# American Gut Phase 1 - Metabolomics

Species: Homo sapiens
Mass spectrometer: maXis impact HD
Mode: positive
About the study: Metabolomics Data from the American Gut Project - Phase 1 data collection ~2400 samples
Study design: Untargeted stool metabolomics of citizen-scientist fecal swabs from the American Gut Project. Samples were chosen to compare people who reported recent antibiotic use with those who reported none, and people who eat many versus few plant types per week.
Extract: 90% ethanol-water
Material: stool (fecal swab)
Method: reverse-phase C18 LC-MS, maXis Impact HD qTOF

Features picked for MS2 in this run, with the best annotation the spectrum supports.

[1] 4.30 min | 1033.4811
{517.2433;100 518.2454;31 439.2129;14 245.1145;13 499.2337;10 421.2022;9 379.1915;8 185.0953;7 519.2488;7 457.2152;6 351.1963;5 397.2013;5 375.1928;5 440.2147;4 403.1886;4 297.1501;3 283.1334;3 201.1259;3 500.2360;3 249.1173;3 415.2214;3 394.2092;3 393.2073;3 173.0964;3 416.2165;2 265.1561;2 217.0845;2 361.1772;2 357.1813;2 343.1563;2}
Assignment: Ion formula C56H73O18+; adduct and structure open. (p = 0.97).
Annotated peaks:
185.0953 C13H13O+
351.1963 C23H27O3+
375.1928 C25H27O3+
379.1915 C24H27O4+
397.2013 C24H29O5+
421.2022 C26H29O5+
439.2129 C26H31O6+
457.2152 C33H29O2+
499.2337 C28H35O8+
517.2433 C28H37O9+

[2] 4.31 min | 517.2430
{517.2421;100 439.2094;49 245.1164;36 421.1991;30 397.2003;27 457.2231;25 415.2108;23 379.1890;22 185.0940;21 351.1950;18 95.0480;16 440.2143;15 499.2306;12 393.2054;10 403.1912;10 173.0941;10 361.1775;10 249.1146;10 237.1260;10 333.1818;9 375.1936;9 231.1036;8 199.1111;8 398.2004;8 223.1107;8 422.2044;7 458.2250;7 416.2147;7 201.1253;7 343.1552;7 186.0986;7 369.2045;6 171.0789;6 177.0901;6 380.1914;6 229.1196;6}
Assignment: C28H37O9+; most likely C28H36O9 as [M+H]+. No structure assigned. (p = 0.96).
Annotated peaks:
95.0480 C6H7O+
177.0901 C11H13O2+
199.1111 C14H15O+
223.1107 C16H15O+
237.1260 C17H17O+
245.1164 C15H17O3+
343.1552 C20H23O5+
351.1950 C23H27O3+
369.2045 C23H29O4+
375.1936 C25H27O3+
379.1890 C24H27O4+
393.2054 C25H29O4+
397.2003 C24H29O5+
403.1912 C26H27O4+
415.2108 C24H31O6+
421.1991 C26H29O5+ loss of C2H8O4
439.2094 C26H31O6+ loss of C2H6O3
457.2231 C26H33O7+ loss of C2H4O2
499.2306 C28H35O8+ loss of H2O
517.2421 C28H37O9+ (precursor)

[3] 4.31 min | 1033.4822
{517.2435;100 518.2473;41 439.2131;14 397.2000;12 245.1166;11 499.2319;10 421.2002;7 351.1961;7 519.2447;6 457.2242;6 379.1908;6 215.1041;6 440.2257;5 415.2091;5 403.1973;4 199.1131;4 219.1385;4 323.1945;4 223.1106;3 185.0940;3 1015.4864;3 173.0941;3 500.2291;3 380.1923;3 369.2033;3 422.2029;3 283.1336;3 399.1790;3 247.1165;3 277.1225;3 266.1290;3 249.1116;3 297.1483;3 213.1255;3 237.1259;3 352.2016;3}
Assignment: Ion formula C56H73O18+; adduct and structure open. (p = 0.97).
Annotated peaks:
245.1166 C15H17O3+
351.1961 C23H27O3+
379.1908 C24H27O4+
397.2000 C24H29O5+
403.1973 C19H31O9+
415.2091 C24H31O6+
421.2002 C26H29O5+
439.2131 C26H31O6+
457.2242 C19H37O12+
499.2319 C28H35O8+
517.2435 C28H37O9+
519.2447 C24H39O12+

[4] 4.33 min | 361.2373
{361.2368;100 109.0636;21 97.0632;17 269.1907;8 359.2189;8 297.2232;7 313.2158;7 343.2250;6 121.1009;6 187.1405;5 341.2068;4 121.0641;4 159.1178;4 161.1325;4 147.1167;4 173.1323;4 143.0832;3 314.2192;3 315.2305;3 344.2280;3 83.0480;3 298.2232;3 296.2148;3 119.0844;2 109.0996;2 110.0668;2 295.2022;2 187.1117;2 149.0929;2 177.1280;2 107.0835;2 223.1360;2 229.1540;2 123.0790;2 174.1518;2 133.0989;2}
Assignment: C22H33O4+; most likely C22H32O4 as [M+H]+. No structure assigned. Class: Steroids and steroid derivatives. (p = 0.94).
Annotated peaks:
83.0480 C5H7O+
109.0636 C7H9O+
119.0844 C9H11+
121.0641 C8H9O+
121.1009 C9H13+
147.1167 C11H15+
161.1325 C12H17+
173.1323 C13H17+
177.1280 C12H17O+
187.1117 C13H15O+
269.1907 C19H25O+ loss of C3H8O3
313.2158 C21H29O2+ loss of CH4O2
315.2305 C21H31O2+ loss of CH2O2
343.2250 C22H31O3+ loss of H2O
361.2368 C22H33O4+ (precursor)
Structure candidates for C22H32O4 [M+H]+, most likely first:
9alpha-hydroxy-3-oxo-23,24-bisnorchol-4-en-22-oate, CC(C(=O)O)C1CCC2C3CCC4=CC(=O)CCC4(C)C3(O)CCC12C 0.06
CC1CC2C3CCC4=CC(=O)CCC4(C)C3CCC2(C)C1C(O)C(=O)O 0.05
other 0.89

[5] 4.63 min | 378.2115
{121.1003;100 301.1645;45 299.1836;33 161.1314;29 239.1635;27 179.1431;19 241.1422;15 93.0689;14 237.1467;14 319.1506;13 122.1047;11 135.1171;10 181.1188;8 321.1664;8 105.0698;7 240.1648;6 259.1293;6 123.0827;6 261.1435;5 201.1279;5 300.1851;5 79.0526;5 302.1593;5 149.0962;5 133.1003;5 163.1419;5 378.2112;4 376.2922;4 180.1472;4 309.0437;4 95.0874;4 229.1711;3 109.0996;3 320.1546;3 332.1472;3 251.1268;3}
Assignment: C17H32NO8+; most likely C17H28O8 as [M+NH4]+. No structure assigned. Class: Carboxylic acids and derivatives. (p = 0.95).
Annotated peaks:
93.0689 C7H9+
105.0698 C8H9+
121.1003 C9H13+
133.1003 C10H13+
135.1171 C10H15+
149.0962 C10H13O+
161.1314 C12H17+
179.1431 C12H19O+
201.1279 C14H17O+
237.1467 C14H21O3+
239.1635 C14H23O3+
241.1422 C13H21O4+
299.1836 C16H27O5+ loss of CH5NO3
301.1645 C15H25O6+ loss of C2H7NO2
302.1593 C14H24NO6+ loss of C3H8O2
378.2112 C17H32NO8+ (precursor)
Structure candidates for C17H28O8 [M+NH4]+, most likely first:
[5-acetyloxy-3,3-bis(2-acetyloxyethyl)pentyl] acetate, CC(=O)OCCC(CCOC(C)=O)(CCOC(C)=O)CCOC(C)=O 0.14
4,6,8-triacetyloxynonan-2-yl acetate, CC(=O)OC(C)CC(CC(CC(C)OC(C)=O)OC(C)=O)OC(C)=O 0.11
[(2R,3R,4R,5S)-3,4,5-triacetyloxynonan-2-yl] acetate, CCCCC(OC(C)=O)C(OC(C)=O)C(OC(C)=O)C(C)OC(C)=O 0.06
CC(=O)OCC(CCCCCC(COC(C)=O)OC(C)=O)OC(C)=O (in silico) 0.03
other 0.66
